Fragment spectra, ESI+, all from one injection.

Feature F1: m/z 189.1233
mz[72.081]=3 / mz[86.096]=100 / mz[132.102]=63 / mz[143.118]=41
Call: C8H17N2O3+; most likely C8H16N2O3 as [M+H]+. No structure assigned. Class: Carboxylic acids and derivatives. Observed at 2.4 min.
Chance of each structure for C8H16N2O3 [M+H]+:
0.08 Gly-Ile, CCC(C)C(NC(=O)CN)C(=O)O
0.08 Gly-Leu, CC(C)CC(NC(=O)CN)C(=O)O
0.84 not listed

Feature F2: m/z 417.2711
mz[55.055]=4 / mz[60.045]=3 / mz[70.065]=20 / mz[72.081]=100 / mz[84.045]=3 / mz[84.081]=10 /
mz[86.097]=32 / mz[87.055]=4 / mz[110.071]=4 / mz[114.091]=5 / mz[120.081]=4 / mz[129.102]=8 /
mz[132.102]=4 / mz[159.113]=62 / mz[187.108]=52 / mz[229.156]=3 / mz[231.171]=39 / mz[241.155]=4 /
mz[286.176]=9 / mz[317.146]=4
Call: C19H37N4O6+; most likely C19H36N4O6 as [M+H]+. No structure assigned. Observed at 2.7 min.

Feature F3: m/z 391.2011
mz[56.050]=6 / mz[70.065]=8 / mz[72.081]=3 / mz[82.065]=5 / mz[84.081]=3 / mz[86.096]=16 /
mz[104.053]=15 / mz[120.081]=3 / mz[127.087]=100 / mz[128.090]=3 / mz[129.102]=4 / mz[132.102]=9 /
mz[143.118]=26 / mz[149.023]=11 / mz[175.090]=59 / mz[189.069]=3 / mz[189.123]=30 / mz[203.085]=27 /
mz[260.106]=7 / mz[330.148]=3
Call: C16H31N4O5S+; most likely C16H30N4O5S as [M+H]+. No structure assigned. Observed at 2.5 min.

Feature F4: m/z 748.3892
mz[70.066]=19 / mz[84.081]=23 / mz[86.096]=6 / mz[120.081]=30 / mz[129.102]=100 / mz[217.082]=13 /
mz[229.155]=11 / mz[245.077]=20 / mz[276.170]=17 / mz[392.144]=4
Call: The ion is C35H54N7O11+. Class: Polypeptides. Observed at 2.8 min.

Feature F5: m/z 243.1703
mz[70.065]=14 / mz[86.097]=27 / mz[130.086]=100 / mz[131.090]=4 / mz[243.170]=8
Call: C12H23N2O3+; most likely C12H22N2O3 as [M+H]+. No structure assigned. Class: Carboxylic acids and derivatives. Observed at 2.4 min.

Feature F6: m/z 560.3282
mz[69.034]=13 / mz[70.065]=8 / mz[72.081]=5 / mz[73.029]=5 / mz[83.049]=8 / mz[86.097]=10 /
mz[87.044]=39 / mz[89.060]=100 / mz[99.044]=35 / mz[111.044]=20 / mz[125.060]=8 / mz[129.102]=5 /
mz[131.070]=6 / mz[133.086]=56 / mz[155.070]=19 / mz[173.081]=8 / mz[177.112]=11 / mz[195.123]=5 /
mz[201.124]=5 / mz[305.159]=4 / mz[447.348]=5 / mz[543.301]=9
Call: C24H50NO13+; most likely C24H46O13 as [M+NH4]+. No structure assigned. Observed at 2.8 min.

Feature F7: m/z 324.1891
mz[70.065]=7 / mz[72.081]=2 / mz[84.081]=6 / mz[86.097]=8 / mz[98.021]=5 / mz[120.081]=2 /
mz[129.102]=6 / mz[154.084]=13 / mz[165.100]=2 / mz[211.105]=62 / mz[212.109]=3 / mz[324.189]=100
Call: C14H27N3NaO4+; most likely C14H27N3O4 as [M+Na]+. No structure assigned. Observed at 2.6 min.

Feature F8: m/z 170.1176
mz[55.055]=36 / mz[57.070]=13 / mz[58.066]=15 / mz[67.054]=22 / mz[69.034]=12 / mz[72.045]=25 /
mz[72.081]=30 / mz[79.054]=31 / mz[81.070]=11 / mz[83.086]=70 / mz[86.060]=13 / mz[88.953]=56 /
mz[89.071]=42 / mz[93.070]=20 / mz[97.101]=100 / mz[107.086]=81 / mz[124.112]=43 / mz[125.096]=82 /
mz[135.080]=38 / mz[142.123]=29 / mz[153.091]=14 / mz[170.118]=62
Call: Level 3: related to the [M+H-H2O]+ ion of Azelaic acid, O=C(O)CCCCCCCC(=O)O, with +HN -O (-0.9840 Da). Ion formula C9H16NO2+. The formula is firmer than the structure. Observed at 2.5 min.

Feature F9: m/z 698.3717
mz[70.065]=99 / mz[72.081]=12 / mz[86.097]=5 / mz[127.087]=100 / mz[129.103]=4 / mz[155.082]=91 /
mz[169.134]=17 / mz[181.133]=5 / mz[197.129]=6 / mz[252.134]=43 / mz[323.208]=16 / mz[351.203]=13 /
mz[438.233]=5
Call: C31H52N7O11+; most likely C31H51N7O11 as [M+H]+. No structure assigned. Observed at 2.8 min.
Chance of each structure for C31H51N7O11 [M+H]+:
0.07 CCC(C)C(NC(=O)C(CCC(=O)O)NC(=O)C(CO)NC(=O)C(NC(=O)C1CCCN1C(=O)C1CCCN1C(=O)CN)C(C)C)C(=O)O (in silico)
0.06 CC(C)CC(NC(=O)C(CCC(=O)O)NC(=O)C(CO)NC(=O)C(NC(=O)C1CCCN1C(=O)C1CCCN1C(=O)CN)C(C)C)C(=O)O (in silico)
0.87 not listed

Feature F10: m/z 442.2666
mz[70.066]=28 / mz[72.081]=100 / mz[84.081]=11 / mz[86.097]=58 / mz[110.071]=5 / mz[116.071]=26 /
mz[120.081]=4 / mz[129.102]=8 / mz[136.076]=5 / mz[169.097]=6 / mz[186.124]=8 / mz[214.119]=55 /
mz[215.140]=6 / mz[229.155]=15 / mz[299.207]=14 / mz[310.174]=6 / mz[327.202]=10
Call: C20H36N5O6+; most likely C20H35N5O6 as [M+H]+. No structure assigned. Observed at 2.7 min.

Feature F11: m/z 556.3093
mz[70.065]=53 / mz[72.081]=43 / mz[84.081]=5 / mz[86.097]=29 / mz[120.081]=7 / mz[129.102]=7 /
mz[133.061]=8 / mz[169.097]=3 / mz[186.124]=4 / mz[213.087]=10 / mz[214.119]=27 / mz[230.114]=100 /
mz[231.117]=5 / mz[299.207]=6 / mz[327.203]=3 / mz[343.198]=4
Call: C24H42N7O8+; most likely C24H41N7O8 as [M+H]+. No structure assigned. Observed at 2.4 min.

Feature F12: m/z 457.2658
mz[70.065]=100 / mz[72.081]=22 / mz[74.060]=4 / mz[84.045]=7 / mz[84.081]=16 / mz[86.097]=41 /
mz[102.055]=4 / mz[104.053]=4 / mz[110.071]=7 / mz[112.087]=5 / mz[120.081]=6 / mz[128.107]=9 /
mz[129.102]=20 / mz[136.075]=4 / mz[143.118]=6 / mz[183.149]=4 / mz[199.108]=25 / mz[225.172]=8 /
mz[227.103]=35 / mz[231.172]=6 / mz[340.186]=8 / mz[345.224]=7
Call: C21H37N4O7+; most likely C21H36N4O7 as [M+H]+. No structure assigned. Observed at 2.4 min.

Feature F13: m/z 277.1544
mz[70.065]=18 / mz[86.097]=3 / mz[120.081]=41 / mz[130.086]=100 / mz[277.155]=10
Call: C15H21N2O3+; most likely C15H20N2O3 as [M+H]+. No structure assigned. Class: Carboxylic acids and derivatives. Observed at 2.8 min.
Chance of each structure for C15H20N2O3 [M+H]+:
0.14 COC(=O)C1CCCN1C(=O)C(N)Cc1ccccc1 (in silico)
0.86 not listed

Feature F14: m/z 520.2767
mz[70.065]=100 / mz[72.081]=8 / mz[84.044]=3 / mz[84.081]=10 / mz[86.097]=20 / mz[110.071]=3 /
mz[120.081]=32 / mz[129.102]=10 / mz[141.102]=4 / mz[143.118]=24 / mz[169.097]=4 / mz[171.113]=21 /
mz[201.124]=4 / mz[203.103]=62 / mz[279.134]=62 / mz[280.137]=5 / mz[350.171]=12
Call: C25H38N5O7+; most likely C25H37N5O7 as [M+H]+. No structure assigned. Class: Polypeptides. Observed at 2.6 min.
Chance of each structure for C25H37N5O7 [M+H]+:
0.14 CC(N)C(=O)NC(C(=O)NC(Cc1ccccc1)C(=O)N1CCCC1C(=O)NC(CO)C(=O)O)C(C)C (in silico)
0.86 not listed

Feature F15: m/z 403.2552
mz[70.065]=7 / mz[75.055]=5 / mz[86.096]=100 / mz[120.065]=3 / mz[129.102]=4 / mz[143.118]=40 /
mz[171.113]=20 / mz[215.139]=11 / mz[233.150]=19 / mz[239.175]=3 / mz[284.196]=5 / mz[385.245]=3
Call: C18H35N4O6+; most likely C18H34N4O6 as [M+H]+. No structure assigned. Class: Polypeptides. Observed at 2.4 min.

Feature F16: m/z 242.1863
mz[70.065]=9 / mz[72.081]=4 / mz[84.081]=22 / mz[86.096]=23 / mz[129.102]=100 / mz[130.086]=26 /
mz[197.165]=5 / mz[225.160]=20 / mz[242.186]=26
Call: The ion is C12H24N3O2+. Class: Carboxylic acids and derivatives. Observed at 2.4 min.
Chance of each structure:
0.08 isoleucyl-lysine, CCC(C)C(N)C(=O)NC(CCCCN)C(=O)O as [M+H-H2O]+
0.08 3-(4-aminobutyl)-6-(2-methylpropyl)piperazine-2,5-dione, CC(C)CC1NC(=O)C(CCCCN)NC1=O as [M+H]+
0.84 not listed

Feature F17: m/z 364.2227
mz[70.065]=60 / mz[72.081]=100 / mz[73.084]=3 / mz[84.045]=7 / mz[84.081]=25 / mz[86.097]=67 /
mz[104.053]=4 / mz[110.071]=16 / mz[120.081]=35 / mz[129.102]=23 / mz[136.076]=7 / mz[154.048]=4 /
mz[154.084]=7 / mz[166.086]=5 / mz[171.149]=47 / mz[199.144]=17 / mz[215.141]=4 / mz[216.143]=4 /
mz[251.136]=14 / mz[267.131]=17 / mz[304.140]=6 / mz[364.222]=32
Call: C19H30N3O4+; most likely C19H29N3O4 as [M+H]+. No structure assigned. Class: Polypeptides. Observed at 2.8 min.
Chance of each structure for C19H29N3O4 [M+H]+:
0.18 Val-Val-Phe, CC(C)C(N)C(=O)NC(C(=O)NC(Cc1ccccc1)C(=O)O)C(C)C
0.82 not listed

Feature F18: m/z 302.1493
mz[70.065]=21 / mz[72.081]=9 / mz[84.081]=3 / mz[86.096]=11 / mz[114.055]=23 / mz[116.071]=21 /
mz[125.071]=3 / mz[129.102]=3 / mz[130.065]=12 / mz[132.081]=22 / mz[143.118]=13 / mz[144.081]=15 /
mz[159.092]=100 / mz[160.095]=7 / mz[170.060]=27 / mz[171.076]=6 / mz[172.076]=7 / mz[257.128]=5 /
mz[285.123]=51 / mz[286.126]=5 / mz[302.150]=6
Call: Tentative: trp-pro (C16H19N3O3, [M+H]+), NC(Cc1c[nH]c2ccccc12)C(=O)N1CCCC1C(=O)O, or a close isomer. Observed at 2.5 min.

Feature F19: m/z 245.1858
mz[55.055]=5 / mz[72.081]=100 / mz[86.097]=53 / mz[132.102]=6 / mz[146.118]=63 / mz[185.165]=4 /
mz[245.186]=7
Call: C12H25N2O3+; most likely C12H24N2O3 as [M+H]+. No structure assigned. Class: Carboxylic acids and derivatives. Observed at 2.6 min.

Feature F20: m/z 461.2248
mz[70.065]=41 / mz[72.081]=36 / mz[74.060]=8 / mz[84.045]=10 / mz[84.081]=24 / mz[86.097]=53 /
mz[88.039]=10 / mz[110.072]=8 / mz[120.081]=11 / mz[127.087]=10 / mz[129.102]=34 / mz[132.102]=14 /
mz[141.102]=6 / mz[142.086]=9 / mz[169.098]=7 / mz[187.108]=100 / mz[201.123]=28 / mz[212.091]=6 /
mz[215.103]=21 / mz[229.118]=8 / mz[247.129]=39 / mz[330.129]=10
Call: C19H33N4O9+; most likely C19H32N4O9 as [M+H]+. No structure assigned. Class: Polypeptides. Observed at 2.4 min.

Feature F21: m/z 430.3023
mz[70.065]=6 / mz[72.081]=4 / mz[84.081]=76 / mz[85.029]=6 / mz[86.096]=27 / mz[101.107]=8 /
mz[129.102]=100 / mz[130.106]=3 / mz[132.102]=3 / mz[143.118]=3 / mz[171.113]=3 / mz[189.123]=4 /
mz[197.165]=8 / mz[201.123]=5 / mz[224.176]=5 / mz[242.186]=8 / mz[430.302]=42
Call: C20H40N5O5+; most likely C20H39N5O5 as [M+H]+. No structure assigned. Observed at 2.4 min.

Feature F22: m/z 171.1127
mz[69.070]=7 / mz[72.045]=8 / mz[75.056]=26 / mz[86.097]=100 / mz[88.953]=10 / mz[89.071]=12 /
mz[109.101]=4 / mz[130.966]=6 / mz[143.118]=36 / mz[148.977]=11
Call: The ion is C8H15N2O2+. Observed at 2.6 min.
Chance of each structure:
0.30 Gly-Ile, CCC(C)C(NC(=O)CN)C(=O)O as [M+H-H2O]+
0.07 CCC(C)C1NC(=O)CNC1=O as [M+H]+
0.03 Gly-Leu, CC(C)CC(NC(=O)CN)C(=O)O as [M+H-H2O]+
0.60 not listed

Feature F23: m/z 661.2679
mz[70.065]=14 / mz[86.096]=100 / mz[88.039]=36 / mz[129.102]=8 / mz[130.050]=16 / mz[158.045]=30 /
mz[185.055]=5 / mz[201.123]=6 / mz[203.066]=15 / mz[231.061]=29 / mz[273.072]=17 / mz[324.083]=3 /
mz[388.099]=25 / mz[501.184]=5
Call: C26H41N6O14+; most likely C26H40N6O14 as [M+H]+. No structure assigned. Class: Carboxylic acids and derivatives. Observed at 2.4 min.
Chance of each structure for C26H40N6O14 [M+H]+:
0.20 CCC(C)C(NC(=O)C(CC(=O)O)NC(=O)C(CC(=O)O)NC(=O)C(CC(=O)O)NC(C)=O)C(=O)NC(C)C(=O)NC(C)C(=O)O (in silico)
0.80 not listed

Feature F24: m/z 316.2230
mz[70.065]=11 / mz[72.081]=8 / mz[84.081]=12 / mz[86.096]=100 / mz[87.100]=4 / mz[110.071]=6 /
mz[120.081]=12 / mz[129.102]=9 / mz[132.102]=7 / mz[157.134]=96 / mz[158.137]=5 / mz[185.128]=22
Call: C15H30N3O4+; most likely C15H29N3O4 as [M+H]+. No structure assigned. Observed at 2.5 min.
Chance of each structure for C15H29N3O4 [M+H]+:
0.08 Ala-Ile-Ile, CCC(C)C(NC(=O)C(NC(=O)C(C)N)C(C)CC)C(=O)O
0.06 Ala-Ile-Leu, CCC(C)C(NC(=O)C(C)N)C(=O)NC(CC(C)C)C(=O)O
0.05 Ala-Leu-Ile, CCC(C)C(NC(=O)C(CC(C)C)NC(=O)C(C)N)C(=O)O
0.03 Ala-Leu-Leu, CC(C)CC(NC(=O)C(CC(C)C)NC(=O)C(C)N)C(=O)O
0.78 not listed

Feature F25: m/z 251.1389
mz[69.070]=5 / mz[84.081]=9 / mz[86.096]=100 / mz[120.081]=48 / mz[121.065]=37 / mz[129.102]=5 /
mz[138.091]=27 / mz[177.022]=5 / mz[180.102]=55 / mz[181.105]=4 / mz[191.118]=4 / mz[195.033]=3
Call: C13H19N2O3+; most likely C13H18N2O3 as [M+H]+. No structure assigned. Class: Carboxylic acids and derivatives. Observed at 2.3 min.
Chance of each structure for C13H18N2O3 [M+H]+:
0.37 COC(=O)C(Cc1ccccc1)NC(=O)C(C)N
0.63 not listed

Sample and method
Source: Homo sapiens
Mass spectrometer: Q Exactive
Study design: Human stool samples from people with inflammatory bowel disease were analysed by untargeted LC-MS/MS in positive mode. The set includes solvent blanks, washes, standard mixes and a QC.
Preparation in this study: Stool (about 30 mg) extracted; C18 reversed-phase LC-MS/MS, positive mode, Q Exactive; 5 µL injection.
Sample metadata: clinical group: inflammatory bowel disease; material: feces; method: C18 reversed-phase, positive mode, Q Exactive
Project: SEED - Hyperbaric
